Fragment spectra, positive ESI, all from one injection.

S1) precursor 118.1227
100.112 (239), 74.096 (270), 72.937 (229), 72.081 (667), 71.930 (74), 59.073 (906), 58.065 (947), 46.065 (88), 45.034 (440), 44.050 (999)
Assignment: Main product ions: 72.081 C4H10N+, 58.065 C3H8N+, 44.050 C2H6N+. C6H15NO, [M+H]+: N,N-Diethylethanolamine or an isomer (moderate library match). CCN(CC)CCO. Class: Organic nitrogen compounds > Organonitrogen compounds.

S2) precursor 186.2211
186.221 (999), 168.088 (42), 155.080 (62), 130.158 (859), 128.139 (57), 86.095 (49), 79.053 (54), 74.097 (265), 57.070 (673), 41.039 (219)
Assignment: Fragment formulas: 130.158 C8H20N+, 74.097 C4H12N+, 57.070 C4H9+, 41.039 C3H5+. Composition C12H28N+; not identified further. Likely class: Organonitrogen compounds. (p = 1.00).

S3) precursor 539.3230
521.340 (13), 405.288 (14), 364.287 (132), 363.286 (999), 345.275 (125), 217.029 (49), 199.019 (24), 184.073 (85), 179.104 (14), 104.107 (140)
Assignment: Unassigned.

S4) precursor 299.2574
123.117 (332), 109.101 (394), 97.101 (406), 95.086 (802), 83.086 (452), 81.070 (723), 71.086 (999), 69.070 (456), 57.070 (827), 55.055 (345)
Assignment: Peaks explained: 95.086 C7H11+, 81.070 C6H9+, 71.086 C5H11+, 57.070 C4H9+. Composition C18H35O3+; not identified further. Likely class: Fatty Acyls. (p = 1.00).

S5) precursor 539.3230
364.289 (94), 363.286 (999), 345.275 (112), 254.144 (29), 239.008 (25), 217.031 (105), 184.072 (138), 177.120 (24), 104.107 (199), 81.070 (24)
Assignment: Not annotated.

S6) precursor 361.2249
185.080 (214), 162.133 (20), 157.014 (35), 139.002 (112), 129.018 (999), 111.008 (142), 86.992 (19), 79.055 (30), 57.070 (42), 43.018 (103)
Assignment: Main product ions: 185.080 C9H13O4+, 129.018 C5H5O4+, 111.008 C5H3O3+, 43.018 C2H3O+. [M+H]+, C18H32O7, CCCCOC(=O)CC(O)(CC(=O)OCCCC)C(=O)OCCCC, Tributyl citrate [level 2]. Compound class: Organic acids and derivatives > Carboxylic acids and derivatives.

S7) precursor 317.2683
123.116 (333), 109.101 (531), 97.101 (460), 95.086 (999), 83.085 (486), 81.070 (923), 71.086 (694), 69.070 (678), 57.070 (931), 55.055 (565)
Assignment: Main product ions: 95.086 C7H11+, 81.070 C6H9+, 57.070 C4H9+. Tentative: 9,10-Dihydroxystearic acid (C18H36O4, [M+H]+), CCCCCCCCC(O)C(O)CCCCCCCC(=O)O, or a close isomer. Shorthand FA 18:0;O2. Chain, branch and double-bond positions are not determined. Compound class: Lipids and lipid-like molecules > Fatty Acyls.

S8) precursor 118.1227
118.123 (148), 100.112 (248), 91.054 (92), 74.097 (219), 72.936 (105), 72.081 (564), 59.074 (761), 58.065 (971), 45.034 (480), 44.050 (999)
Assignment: Tentative: N,N-Diethylethanolamine (C6H15NO, [M+H]+), CCN(CC)CCO, or a close isomer. Belongs to Organic nitrogen compounds > Organonitrogen compounds.

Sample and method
Source: Homo sapiens
Instrument: 6545 Q-TOF LC/MS
Study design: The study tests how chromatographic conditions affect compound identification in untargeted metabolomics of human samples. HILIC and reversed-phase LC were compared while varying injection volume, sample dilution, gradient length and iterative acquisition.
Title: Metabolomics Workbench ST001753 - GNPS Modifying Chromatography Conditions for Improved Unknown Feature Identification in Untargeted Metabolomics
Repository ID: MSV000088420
